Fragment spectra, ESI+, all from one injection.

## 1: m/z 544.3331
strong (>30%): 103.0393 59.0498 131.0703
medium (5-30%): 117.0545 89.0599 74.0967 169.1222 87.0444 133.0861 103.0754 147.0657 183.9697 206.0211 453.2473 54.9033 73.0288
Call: Ion formula C24H50NO12+; adduct and structure open. Likely class: Carboxylic acids and derivatives. RT 375 s.
Peaks: 59.0498 C3H7O+; 73.0288 C3H5O2+; 87.0444 C4H7O2+; 89.0599 C4H9O2+; 103.0393 C4H7O3+; 103.0754 C5H11O2+; 117.0545 C5H9O3+; 131.0703 C6H11O3+; 133.0861 C6H13O3+; 147.0657 C6H11O4+; 169.1222 C10H17O2+

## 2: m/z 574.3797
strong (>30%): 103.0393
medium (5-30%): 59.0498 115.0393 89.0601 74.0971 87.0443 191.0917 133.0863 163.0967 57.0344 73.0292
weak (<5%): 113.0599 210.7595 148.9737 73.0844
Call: Ion C26H56NO12+, likely [M+NH4]+ of C26H52O12; structure open. Likely class: Carboxylic acids and derivatives. RT 378 s.
Peaks: 57.0344 C3H5O+; 59.0498 C3H7O+; 73.0292 C3H5O2+; 87.0443 C4H7O2+; 89.0601 C4H9O2+; 103.0393 C4H7O3+; 113.0599 C6H9O2+; 115.0393 C5H7O3+; 133.0863 C6H13O3+; 163.0967 C7H15O4+; 191.0917 C8H15O5+

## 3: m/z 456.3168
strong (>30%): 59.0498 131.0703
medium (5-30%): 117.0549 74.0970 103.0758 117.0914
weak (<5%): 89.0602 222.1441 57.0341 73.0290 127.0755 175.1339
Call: Ion C21H46NO9+, likely [M+NH4]+ of C21H42O9; structure open. RT 379 s.
Peaks: 59.0498 C3H7O+; 89.0602 C4H9O2+; 103.0758 C5H11O2+; 117.0549 C5H9O3+; 117.0914 C6H13O2+; 131.0703 C6H11O3+
Structure candidates for C21H42O9 [M+NH4]+, most likely first: CC(O)COC(C)COC(C)COC(C)COC(C)COC(C)COC(C)C(=O)O (in silico) 6%; CC(O)COC(C)COC(C)COC(C)COC(C)COC(C)COCCC(=O)O 4%; other 90%

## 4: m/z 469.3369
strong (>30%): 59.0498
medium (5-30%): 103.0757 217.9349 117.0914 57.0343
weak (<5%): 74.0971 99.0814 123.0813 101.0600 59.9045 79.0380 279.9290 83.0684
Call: Ion formula C23H49O9+; adduct and structure open. Another ion of the same compound would help confirm this. RT 381 s.
Peaks: 57.0343 C3H5O+; 59.0498 C3H7O+; 103.0757 C5H11O2+; 117.0914 C6H13O2+

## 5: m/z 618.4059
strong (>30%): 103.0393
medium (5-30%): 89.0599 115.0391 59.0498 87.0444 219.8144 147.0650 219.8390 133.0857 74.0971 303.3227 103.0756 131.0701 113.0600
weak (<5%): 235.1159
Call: Ion C28H60NO13+, likely [M+NH4]+ of C28H56O13; structure open. Likely class: Carboxylic acids and derivatives. RT 383 s.
Peaks: 59.0498 C3H7O+; 87.0444 C4H7O2+; 89.0599 C4H9O2+; 103.0393 C4H7O3+; 103.0756 C5H11O2+; 113.0600 C6H9O2+; 115.0391 C5H7O3+; 131.0701 C6H11O3+; 133.0857 C6H13O3+; 147.0650 C6H11O4+

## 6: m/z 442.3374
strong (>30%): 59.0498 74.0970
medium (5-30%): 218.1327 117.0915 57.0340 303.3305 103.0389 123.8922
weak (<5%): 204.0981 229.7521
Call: Ion formula C21H48NO8+; adduct and structure open. Likely class: Organooxygen compounds. RT 384 s.
Peaks: 57.0340 C3H5O+; 59.0498 C3H7O+; 103.0389 C4H7O3+; 117.0915 C6H13O2+

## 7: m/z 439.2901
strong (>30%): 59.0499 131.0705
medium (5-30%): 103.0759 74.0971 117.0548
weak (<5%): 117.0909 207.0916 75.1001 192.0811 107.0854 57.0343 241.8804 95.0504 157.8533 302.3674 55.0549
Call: Ion C21H43O9+, likely [M+H]+ of C21H42O9; structure open. Likely class: Organooxygen compounds. RT 384 s.
Peaks: 59.0499 C3H7O+; 103.0759 C5H11O2+; 117.0548 C5H9O3+; 117.0909 C6H13O2+; 131.0705 C6H11O3+
Structure candidates for C21H42O9 [M+H]+, most likely first: CC(O)COC(C)COC(C)COC(C)COC(C)COC(C)COC(C)C(=O)O (in silico) 17%; CC(O)COC(C)COC(C)COC(C)COC(C)COC(C)COCCC(=O)O 8%; other 75%

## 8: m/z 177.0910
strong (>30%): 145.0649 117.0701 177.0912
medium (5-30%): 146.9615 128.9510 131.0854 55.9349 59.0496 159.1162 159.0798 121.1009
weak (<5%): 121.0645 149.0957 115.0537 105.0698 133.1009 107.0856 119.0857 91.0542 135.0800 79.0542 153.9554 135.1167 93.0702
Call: Ion formula C11H13O2+; adduct and structure open. RT 384 s.
Peaks: 59.0496 C3H7O+; 117.0701 C9H9+; 121.0645 C8H9O+; 121.1009 C9H13+; 131.0854 C10H11+; 145.0649 C10H9O+; 149.0957 C10H13O+; 159.0798 C11H11O+; 177.0912 precursor

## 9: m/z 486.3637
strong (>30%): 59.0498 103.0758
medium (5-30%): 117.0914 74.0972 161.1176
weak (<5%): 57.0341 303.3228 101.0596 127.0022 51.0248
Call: Ion C23H52NO9+, likely [M+NH4]+ of C23H48O9; structure open. Likely class: Organooxygen compounds. RT 385 s.
Peaks: 59.0498 C3H7O+; 103.0758 C5H11O2+; 117.0914 C6H13O2+; 161.1176 C8H17O3+
Structure candidates for C23H48O9 [M+NH4]+, most likely first: CC(O)COC(C)COC(C)COC(C)COC(C)COC(C)COC(C)COCCO (in silico) 9%; CC(CO)OCC(C)OCC(C)OCC(C)OCC(C)OCC(C)OCC(C)OCCO (in silico) 3%; other 88%

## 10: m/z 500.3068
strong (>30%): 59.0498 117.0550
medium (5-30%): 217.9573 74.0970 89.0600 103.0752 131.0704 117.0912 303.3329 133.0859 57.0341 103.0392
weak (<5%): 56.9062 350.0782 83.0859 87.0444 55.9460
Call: Ion C22H46NO11+, likely [M+NH4]+ of C22H42O11; structure open. RT 385 s.
Peaks: 57.0341 C3H5O+; 59.0498 C3H7O+; 83.0859 C6H11+; 87.0444 C4H7O2+; 89.0600 C4H9O2+; 103.0392 C4H7O3+; 103.0752 C5H11O2+; 117.0550 C5H9O3+; 117.0912 C6H13O2+; 131.0704 C6H11O3+; 133.0859 C6H13O3+

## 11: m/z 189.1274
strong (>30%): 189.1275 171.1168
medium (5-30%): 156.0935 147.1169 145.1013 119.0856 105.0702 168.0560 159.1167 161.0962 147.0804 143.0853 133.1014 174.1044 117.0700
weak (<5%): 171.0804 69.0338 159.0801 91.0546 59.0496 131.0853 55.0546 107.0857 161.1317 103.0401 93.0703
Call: Ion formula C13H17O+; adduct and structure open. RT 387 s.
Peaks: 55.0546 C4H7+; 59.0496 C3H7O+; 69.0338 C4H5O+; 91.0546 C7H7+; 93.0703 C7H9+; 105.0702 C8H9+; 107.0857 C8H11+; 117.0700 C9H9+; 119.0856 C9H11+; 131.0853 C10H11+; 133.1014 C10H13+; 143.0853 C11H11+; 145.1013 C11H13+; 147.0804 C10H11O+; 147.1169 C11H15+; 156.0935 C12H12+•; 159.0801 C11H11O+; 159.1167 C12H15+; 161.0962 C11H13O+; 171.1168 C13H15+; 174.1044 C12H14O+•; 189.1275 precursor

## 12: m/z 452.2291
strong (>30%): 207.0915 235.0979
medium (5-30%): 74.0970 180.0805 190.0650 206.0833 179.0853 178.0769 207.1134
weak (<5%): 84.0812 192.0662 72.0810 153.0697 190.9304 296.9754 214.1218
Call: Putatively Valeryl-4-hydroxyvalsartan (C24H29N5O4, [M+H]+): CC(O)CCC(=O)N(Cc1ccc(-c2ccccc2-c2nn[nH]n2)cc1)C(C(=O)O)C(C)C. RT 392 s.
Peaks: 72.0810 C4H10N+ valine immonium; 84.0812 C5H10N+; 153.0697 C12H9+; 178.0769 C14H10+•; 179.0853 C14H11+; 180.0805 C13H10N+; 190.0650 C14H8N+; 206.0833 C14H10N2+•; 207.0915 C14H11N2+; 235.0979 C14H11N4+ (piece *Cc1ccc(-c2ccccc2-c2nn[nH]n2)cc1)

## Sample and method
Source given for the study: environmental samples
MS platform: Q Exactive HF
Preparation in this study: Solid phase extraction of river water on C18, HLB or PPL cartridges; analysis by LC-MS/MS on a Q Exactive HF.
Material: river water dissolved organic matter
Extract: HLB solid phase extraction
Title: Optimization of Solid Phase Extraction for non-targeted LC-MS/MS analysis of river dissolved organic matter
